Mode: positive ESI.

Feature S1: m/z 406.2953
{"mz": [145.1013,147.1169,161.1324,165.1274,199.1483,211.1483,213.1638,307.2410,325.2520,326.2553,335.2363,353.2473,354.2509,371.2581,372.2614,373.2665,389.2685,390.2720], "intensity": [12,31,5,6,5,4,5,8,70,20,9,20,6,100,32,4,18,6], "annotation": ["C11H13+","C11H15+","C12H17+","C11H17O+","C15H19+","C16H19+","C16H21+","C23H31+","C23H33O+","","C24H31O+","C24H33O2+","","C24H35O3+","","","C24H37O4+",""]}
Annotation: Ion C24H40NO4+, likely [M+NH4]+ of C24H36O4; structure open. Class: Steroids and steroid derivatives. RT 293 s.
Chance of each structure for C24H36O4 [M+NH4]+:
3,12-Diketocholanic acid, CC(CCC(=O)O)C1CCC2C3CCC4CC(=O)CCC4(C)C3CC(=O)C12C (45%)
3,7-Diketocholanic acid, CC(CCC(=O)O)C1CCC2C3C(=O)CC4CC(=O)CCC4(C)C3CCC12C (7%)
something else (48%)

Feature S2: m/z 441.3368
{"mz": [60.0812,69.0702,81.0700,83.0856,85.0285,95.0855,107.0855,109.1013,119.0859,121.1013,123.1170,135.0806,135.1172,147.1190,149.0962,150.0999,165.0912,425.2670], "intensity": [8,9,15,7,47,17,8,18,8,9,10,8,8,7,100,10,20,15], "annotation": ["","C5H9+","C6H9+","C6H11+","C4H5O2+","C7H11+","C8H11+","C8H13+","C9H11+","C9H13+","C9H15+","C9H11O+","C10H15+","","C10H13O+","","C10H13O2+",""]}
Annotation: Ion formula C29H45O3+; adduct and structure open. RT 292 s.

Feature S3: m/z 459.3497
{"mz": [69.0702,81.0700,95.0856,107.0856,109.1013,119.0856,121.1014,123.1169,135.1188,137.0461,149.0962,150.0996,165.0911,166.0948,171.0806,179.0704,189.1278,447.3477], "intensity": [7,12,11,6,11,12,5,7,5,5,100,9,39,5,6,43,5,6], "annotation": ["C5H9+","C6H9+","C7H11+","C8H11+","C8H13+","C9H11+","C9H13+","C9H15+","","","C10H13O+","","C10H13O2+","","C12H11O+","C10H11O3+","C13H17O+",""]}
Annotation: Ion formula C29H47O4+; adduct and structure open. RT 300 s.

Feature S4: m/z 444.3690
{"mz": [60.0812,69.0702,81.0700,83.0856,85.0285,86.0318,95.0856,97.1012,109.1013,119.0857,121.1014,135.1170,144.1021,149.0962,165.0910,265.2522,367.2847,444.3687], "intensity": [13,2,2,2,100,5,3,2,2,2,2,2,4,9,2,2,4,49], "annotation": ["C3H10N+","","","","C4H5O2+","","","","","","","","","C10H13O+","","","","precursor"]}
Annotation: Lipid: CAR 18:0;O (C25H49NO5, [M+H]+). RT 296 s.

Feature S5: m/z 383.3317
{"mz": [69.0702,81.0700,93.0700,95.0855,105.0700,107.0856,109.1013,121.1012,133.1013,135.1171,145.1014,147.1170,157.1013,159.1169,161.1325,173.1327,367.2995,383.3313], "intensity": [34,89,25,57,30,32,44,26,40,24,56,41,32,74,33,28,43,100], "annotation": ["C5H9+","C6H9+","C7H9+","C7H11+","C8H9+","C8H11+","C8H13+","C9H13+","C10H13+","C10H15+","C11H13+","C11H15+","C12H13+","C12H15+","C12H17+","C13H17+","C26H39O+","precursor"]}
Annotation: Level 4: C27H43O+. RT 296 s.

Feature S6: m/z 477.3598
{"mz": [69.0702,81.0701,85.0510,93.0699,95.0855,104.1070,107.0855,109.1013,121.1027,123.1170,135.1188,149.0962,165.0911,166.0950,179.0704,191.1098,205.1226,447.3487], "intensity": [9,20,9,8,17,6,9,18,9,10,8,57,100,12,31,6,17,6], "annotation": ["C5H9+","C6H9+","","C7H9+","C7H11+","","C8H11+","C8H13+","","C9H15+","","C10H13O+","C10H13O2+","","C10H11O3+","","C13H17O2+","C28H47O4+"]}
Annotation: Ion formula C29H49O5+; adduct and structure open. Another ion of the same compound would help confirm this. RT 299 s.

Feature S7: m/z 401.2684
{"mz": [81.0700,95.0855,97.0648,109.1012,145.1014,155.0856,157.1011,173.0961,183.1171,210.1402,211.1478,277.2163,325.2156,326.2191,365.2474,383.2579,384.2614,401.2695], "intensity": [19,17,11,10,11,23,10,22,21,14,15,10,47,15,17,100,32,25], "annotation": ["C6H9+","C7H11+","C6H9O+","C8H13+","C11H13+","C12H11+","C12H13+","C12H13O+","C14H15+","C16H18+•","C16H19+","C18H29O2+","C22H29O2+","","C25H33O2+","C25H35O3+","","precursor"]}
Annotation: Ion formula C25H37O4+; adduct and structure open. RT 292 s.
Chance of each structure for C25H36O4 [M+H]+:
Neocyclocitrinol C, CC(=CC(O)C(C)O)C1CCC2C3=CC(=O)C4CC(=CCC(O)C4)C3CCC12C (10%)
Cyclocitrinol, CC(O)C=CC(C)(O)C1CCC2C3=CC(=O)C4CC(=CCC(O)C4)C3CCC21C (9%)
Isocyclocitrinol B, CC=CC(O)C(C)(O)C1CCC2C3=CC(=O)C4CC(=CCC(O)C4)C3CCC21C (5%)
something else (76%)

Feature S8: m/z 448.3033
{"mz": [75.0266,81.0700,93.0699,95.0866,107.0868,109.1013,121.1014,133.1015,139.0503,145.1033,147.1169,159.1190,325.2520,326.2556,353.2475,371.2581,372.2612,413.3062], "intensity": [20,19,16,22,15,15,15,15,21,18,36,15,67,20,24,100,28,24], "annotation": ["","C6H9+","C7H9+","C7H11+","C8H11+","C8H13+","C9H13+","C10H13+","","","C11H15+","","C23H33O+","","C24H33O2+","C24H35O3+","",""]}
Annotation: Ion formula C26H42NO5+; adduct and structure open. RT 295 s.

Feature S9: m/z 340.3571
{"mz": [55.0547,57.0703,58.0656,81.0700,83.0856,95.0855,184.2063,186.2217,200.2011,201.2043,282.0967,322.2609,340.3574], "intensity": [1,1,1,1,1,1,1,4,5,1,1,1,100], "annotation": ["C4H7+","C4H9+","C3H8N+","C6H9+","C6H11+","C7H11+","C12H26N+","C12H28N+","C12H26NO+","","","","precursor"]}
Annotation: Ion formula C22H46NO+; adduct and structure open. RT 298 s.

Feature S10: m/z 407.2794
{"mz": [81.0700,95.0855,109.1012,121.1012,126.0221,145.1013,147.1169,193.0500,213.1638,309.2566,325.2520,335.2364,353.2473,354.2507,355.2626,371.2580,372.2616,373.2736], "intensity": [17,44,16,15,91,19,16,15,15,25,28,33,100,30,36,74,26,28], "annotation": ["C6H9+","C7H11+","C8H13+","C9H13+","","C11H13+","C11H15+","C10H9O4+","C16H21+","C23H33+","C23H33O+","C24H31O+","C24H33O2+","","","C24H35O3+","",""]}
Annotation: Ion C24H39O5+, likely [M+H]+ of C24H38O5; structure open. RT 299 s.

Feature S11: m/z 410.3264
{"mz": [81.0700,95.0855,109.1012,121.1013,135.1170,147.1169,149.1325,161.1324,175.1483,195.1383,215.1795,221.1535,243.2103,247.1689,321.2572,339.2680,357.2787,358.2821], "intensity": [9,8,6,7,11,7,9,9,8,8,12,8,6,7,7,13,100,30], "annotation": ["C6H9+","C7H11+","C8H13+","C9H13+","C10H15+","C11H15+","C11H17+","C12H17+","C13H19+","C12H19O2+","C16H23+","C14H21O2+","","","C24H33+","C24H35O+","C24H37O2+",""]}
Annotation: C24H40O4, seen as [M+NH4]+. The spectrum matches Deoxycholic acid, CC(CCC(=O)O)C1CCC2C3CCC4CC(O)CCC4(C)C3CC(O)C12C (MSI level 2). The spectrum does not separate it from ChenoDeoxyCholic acid (CC(CCC(=O)O)C1CCC2C3C(O)CC4CC(O)CCC4(C)C3CCC12C). RT 300 s.

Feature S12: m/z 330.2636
{"mz": [67.0546,69.0702,79.0543,81.0700,83.0857,93.0699,95.0855,107.0856,109.1013,121.1014,133.1016,135.1169,139.1121,147.1170,149.1325,195.1384,277.2156,295.2265], "intensity": [70,48,34,100,40,71,75,48,51,42,41,42,47,32,31,35,71,36], "annotation": ["C5H7+","C5H9+","C6H7+","C6H9+","C6H11+","C7H9+","C7H11+","C8H11+","C8H13+","C9H13+","C10H13+","C10H15+","C9H15O+","C11H15+","C11H17+","","C18H29O2+","C18H31O3+"]}
Annotation: Ion formula C18H36NO4+; adduct and structure open. RT 297 s.

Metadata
Source: Mus musculus
Mass spectrometer: Q-Exactive
Preparation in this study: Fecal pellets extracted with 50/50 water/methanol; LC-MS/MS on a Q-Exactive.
Run details: material: feces; setting: On counter; genotype: LDLR knockout; cage: 8; treatment: room air control; latitude and longitude as deposited: 32.84 N, 117.26 W; extract: 50/50 water/methanol; medium: high-fat diet; time: collection 13; dose: 6 weeks
Project: Mouse Fecal Metabolites
MassIVE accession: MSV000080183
